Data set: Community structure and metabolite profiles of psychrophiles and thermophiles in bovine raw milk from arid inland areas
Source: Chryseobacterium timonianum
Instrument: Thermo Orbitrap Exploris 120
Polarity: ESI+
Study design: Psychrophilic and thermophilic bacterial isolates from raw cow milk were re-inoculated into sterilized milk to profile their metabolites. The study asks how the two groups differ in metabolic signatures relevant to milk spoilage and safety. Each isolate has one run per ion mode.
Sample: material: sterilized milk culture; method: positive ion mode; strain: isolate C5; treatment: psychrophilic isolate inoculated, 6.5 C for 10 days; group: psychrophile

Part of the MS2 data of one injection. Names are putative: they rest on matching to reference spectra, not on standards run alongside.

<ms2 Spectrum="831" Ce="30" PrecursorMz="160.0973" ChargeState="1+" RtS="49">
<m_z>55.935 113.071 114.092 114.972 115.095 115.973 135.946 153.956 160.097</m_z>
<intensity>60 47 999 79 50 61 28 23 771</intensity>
<ann>"" "" "C6H12NO+" "" "" "" "" "" "C7H14NO3+ (precursor)"</ann>
</ms2>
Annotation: C7H14NO3+; most likely C7H13NO3 as [M+H]+. No structure assigned. Class: Carboxylic acids and derivatives. Confidence 0.99.

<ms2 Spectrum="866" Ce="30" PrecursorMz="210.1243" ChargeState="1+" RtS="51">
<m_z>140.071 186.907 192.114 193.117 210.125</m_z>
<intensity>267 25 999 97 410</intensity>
<ann>"C7H10NO2+" "" "C10H14N3O+" "" "C10H16N3O2+ (precursor)"</ann>
</ms2>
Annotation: C10H16N3O2+; most likely C10H15N3O2 as [M+H]+. No structure assigned. Confidence 0.85.

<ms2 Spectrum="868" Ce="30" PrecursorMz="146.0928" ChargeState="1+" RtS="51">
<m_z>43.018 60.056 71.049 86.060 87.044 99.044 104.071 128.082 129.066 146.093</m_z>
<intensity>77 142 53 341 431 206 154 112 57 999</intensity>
<ann>"C2H3O+" "" "" "C4H8NO+" "C4H7O2+" "" "C4H10NO2+" "C5H10N3O+" "C5H9N2O2+" "C5H12N3O2+ (precursor)"</ann>
</ms2>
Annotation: C5H11N3O2, [M+H]+: 4-guanidinobutanoic acid or an isomer (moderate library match). N=C(N)NCCCC(=O)O. Belongs to Organic acids and derivatives > Carboxylic acids and derivatives.

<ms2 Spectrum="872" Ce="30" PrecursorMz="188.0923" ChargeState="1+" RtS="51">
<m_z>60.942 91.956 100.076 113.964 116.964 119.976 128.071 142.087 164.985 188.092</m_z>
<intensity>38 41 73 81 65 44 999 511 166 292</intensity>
<ann>"" "" "C5H10NO+" "" "" "" "C6H10NO2+" "C7H12NO2+" "" "C8H14NO4+ (precursor)"</ann>
</ms2>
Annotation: C8H14NO4+; most likely C8H13NO4 as [M+H]+. No structure assigned. Class: Carboxylic acids and derivatives. Confidence 0.95.
Candidates for C8H13NO4 [M+H]+, with the chance of each: 0.50 1-(2-carboxyethyl)pyrrolidine-2-carboxylic acid, O=C(O)CCN1CCCC1C(=O)O; 0.50 something else

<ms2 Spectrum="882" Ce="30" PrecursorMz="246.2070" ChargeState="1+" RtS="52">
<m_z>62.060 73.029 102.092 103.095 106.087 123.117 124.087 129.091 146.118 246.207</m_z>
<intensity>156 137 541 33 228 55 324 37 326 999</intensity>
<ann>"C2H8NO+" "C3H5O2+" "C5H12NO+" "" "C4H12NO2+" "C9H15+" "" "C7H13O2+" "C7H16NO2+" "C13H28NO3+ (precursor)"</ann>
</ms2>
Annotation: C13H28NO3+; most likely C13H27NO3 as [M+H]+. No structure assigned. Confidence 0.93.
Candidates for C13H27NO3 [M+H]+, with the chance of each: 0.18 CC1(C)CC(O)CC(C)(C)N1CCOCCO (in silico); 0.05 CC1(C)CC(OCCO)CC(C)(C)N1CCO; 0.03 CC(C)(O)CON1C(C)(C)CC(O)CC1(C)C; 0.74 something else

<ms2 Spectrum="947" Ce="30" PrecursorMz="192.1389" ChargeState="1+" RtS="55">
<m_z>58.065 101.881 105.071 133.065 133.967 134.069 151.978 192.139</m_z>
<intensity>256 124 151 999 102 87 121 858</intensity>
<ann>"C3H8N+" "" "C8H9+" "C9H9O+" "" "" "" "C12H18NO+ (precursor)"</ann>
</ms2>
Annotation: The ion is C12H18NO+. Confidence 0.91.
Candidates for C12H18NO [M]+, with the chance of each: 0.30 (4-acetylphenyl)methyl-trimethylazanium, CC(=O)c1ccc(C[N+](C)(C)C)cc1; 0.70 something else

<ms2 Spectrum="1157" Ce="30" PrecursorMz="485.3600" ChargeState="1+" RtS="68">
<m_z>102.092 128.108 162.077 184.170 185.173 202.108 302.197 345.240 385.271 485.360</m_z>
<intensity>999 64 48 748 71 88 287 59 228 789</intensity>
<ann>"C5H12NO+" "C7H14NO+" "C6H12NO4+" "C11H22NO+" "" "C9H16NO4+" "C15H28NO5+" "C17H33N2O5+" "C20H37N2O5+" "C26H49N2O6+ (precursor)"</ann>
</ms2>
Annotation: The ion is C26H49N2O6+. Class: Piperidines. Confidence 1.00.

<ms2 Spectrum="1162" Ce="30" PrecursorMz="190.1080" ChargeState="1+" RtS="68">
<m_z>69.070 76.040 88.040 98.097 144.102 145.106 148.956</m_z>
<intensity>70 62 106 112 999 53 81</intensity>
<ann>"C5H9+" "C2H6NO2+" "C3H6NO2+" "C6H12N+" "C7H14NO2+" "" ""</ann>
</ms2>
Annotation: The ion is C8H16NO4+. Class: Carboxylic acids and derivatives. Confidence 1.00.

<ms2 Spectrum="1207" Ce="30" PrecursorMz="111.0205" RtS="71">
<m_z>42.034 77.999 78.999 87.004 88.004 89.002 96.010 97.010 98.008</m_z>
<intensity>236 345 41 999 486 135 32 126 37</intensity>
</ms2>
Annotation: No annotation.

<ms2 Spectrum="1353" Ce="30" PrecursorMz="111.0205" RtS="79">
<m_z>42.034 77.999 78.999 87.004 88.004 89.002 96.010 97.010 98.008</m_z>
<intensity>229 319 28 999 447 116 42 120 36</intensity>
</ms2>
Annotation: No annotation.

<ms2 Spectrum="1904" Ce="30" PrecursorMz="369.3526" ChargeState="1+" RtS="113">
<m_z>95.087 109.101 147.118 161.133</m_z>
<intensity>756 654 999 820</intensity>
<ann>"C7H11+" "C8H13+" "C11H15+" "C12H17+"</ann>
</ms2>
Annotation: The ion is C27H45+. Class: Steroids and steroid derivatives. Confidence 0.97.

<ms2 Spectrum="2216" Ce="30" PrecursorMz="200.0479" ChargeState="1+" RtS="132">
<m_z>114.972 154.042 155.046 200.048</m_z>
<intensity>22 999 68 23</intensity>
<ann>"" "C8H9ClN+" "" "C9H11ClNO2+ (precursor)"</ann>
</ms2>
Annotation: C9H11ClNO2+; most likely C9H10ClNO2 as [M+H]+. No structure assigned. Class: Carboxylic acids and derivatives. Confidence 1.00.
Candidates for C9H10ClNO2 [M+H]+, with the chance of each: 0.25 Fenclonine, NC(Cc1ccc(Cl)cc1)C(=O)O; 0.13 3-chloro-phenylalanine, NC(Cc1cccc(Cl)c1)C(=O)O; 0.08 2-Chloro-phenylalanine, NC(Cc1ccccc1Cl)C(=O)O; 0.54 something else

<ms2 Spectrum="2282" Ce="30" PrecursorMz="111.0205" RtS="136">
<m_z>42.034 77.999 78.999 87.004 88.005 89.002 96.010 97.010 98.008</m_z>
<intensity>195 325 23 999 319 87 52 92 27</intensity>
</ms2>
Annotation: No confident match or formula.

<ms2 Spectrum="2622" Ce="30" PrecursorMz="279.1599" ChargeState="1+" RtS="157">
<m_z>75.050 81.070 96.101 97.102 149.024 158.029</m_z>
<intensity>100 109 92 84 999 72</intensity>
<ann>"" "C6H9+" "" "C7H13+" "C8H5O3+" ""</ann>
</ms2>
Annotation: C16H23O4+; most likely C16H22O4 as [M+H]+. No structure assigned. Class: Benzene and substituted derivatives. Confidence 0.96.
Candidates for C16H22O4 [M+H]+, with the chance of each: 0.30 Dibutyl phthalate, CCCCOC(=O)c1ccccc1C(=O)OCCCC; 0.04 Diisobutyl phthalate, CC(C)COC(=O)c1ccccc1C(=O)OCC(C)C; 0.04 Octyl hydrogen phthalate, CCCCCCCCOC(=O)c1ccccc1C(=O)O; 0.62 something else

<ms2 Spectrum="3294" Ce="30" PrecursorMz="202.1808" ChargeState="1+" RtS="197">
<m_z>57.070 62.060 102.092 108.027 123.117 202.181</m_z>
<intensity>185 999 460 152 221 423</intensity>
<ann>"C4H9+" "C2H8NO+" "C5H12NO+" "" "C9H15+" "C11H24NO2+ (precursor)"</ann>
</ms2>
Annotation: The ion is C11H24NO2+. Confidence 1.00.
Candidates for C11H23NO2 [M+H]+, with the chance of each: 0.40 4-Hydroxy-1-(2-hydroxyethyl)-2,2,6,6-tetramethylpiperidine, CC1(C)CC(O)CC(C)(C)N1CCO; 0.60 something else

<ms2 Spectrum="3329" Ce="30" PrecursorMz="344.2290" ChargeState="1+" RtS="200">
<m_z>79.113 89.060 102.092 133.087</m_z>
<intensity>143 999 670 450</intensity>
<ann>"" "C4H9O2+" "" "C6H13O3+"</ann>
</ms2>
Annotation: The ion is C14H34NO8+. Confidence 0.90.

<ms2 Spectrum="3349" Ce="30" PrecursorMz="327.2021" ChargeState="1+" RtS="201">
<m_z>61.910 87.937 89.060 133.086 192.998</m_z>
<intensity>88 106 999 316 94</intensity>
<ann>"" "" "C4H9O2+" "C6H13O3+" ""</ann>
</ms2>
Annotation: [M+H]+ of C14H30O8: heptaethylene glycol, OCCOCCOCCOCCOCCOCCOCCO. Class: Organooxygen compounds. Confidence 0.96.
Candidates for C14H30O8 [M+H]+, with the chance of each: 0.96 heptaethylene glycol, OCCOCCOCCOCCOCCOCCOCCO; 0.04 something else

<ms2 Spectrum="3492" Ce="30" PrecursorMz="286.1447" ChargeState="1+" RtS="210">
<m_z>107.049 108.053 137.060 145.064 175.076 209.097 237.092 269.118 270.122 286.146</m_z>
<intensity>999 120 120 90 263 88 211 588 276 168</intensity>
<ann>"C7H7O+ hydroxybenzyl" "" "C8H9O2+" "C10H9O+" "C11H11O2+" "C15H13O+" "C16H13O2+" "C17H17O3+" "" "C17H20NO3+ (precursor)"</ann>
</ms2>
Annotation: Neutral formula C17H19NO3 ([M+H]+); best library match Coclaurine, SMILES COc1cc2c(cc1O)C(Cc1ccc(O)cc1)NCC2.

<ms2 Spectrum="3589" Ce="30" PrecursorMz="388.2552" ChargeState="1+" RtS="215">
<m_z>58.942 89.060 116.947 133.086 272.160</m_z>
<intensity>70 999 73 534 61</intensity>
<ann>"" "C4H9O2+" "" "C6H13O3+" ""</ann>
</ms2>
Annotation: [M+NH4]+ of C16H34O9: Octaethylene glycol, OCCOCCOCCOCCOCCOCCOCCOCCO. Confidence 0.90.
Candidates for C16H34O9 [M+NH4]+, with the chance of each: 0.90 Octaethylene glycol, OCCOCCOCCOCCOCCOCCOCCOCCO; 0.10 something else

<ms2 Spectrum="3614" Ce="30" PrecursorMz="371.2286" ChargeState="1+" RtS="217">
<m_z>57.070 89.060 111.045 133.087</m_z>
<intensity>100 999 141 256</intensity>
<ann>"C4H9+" "C4H9O2+" "C6H7O2+" "C6H13O3+"</ann>
</ms2>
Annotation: The ion is C16H35O9+. Confidence 0.98.
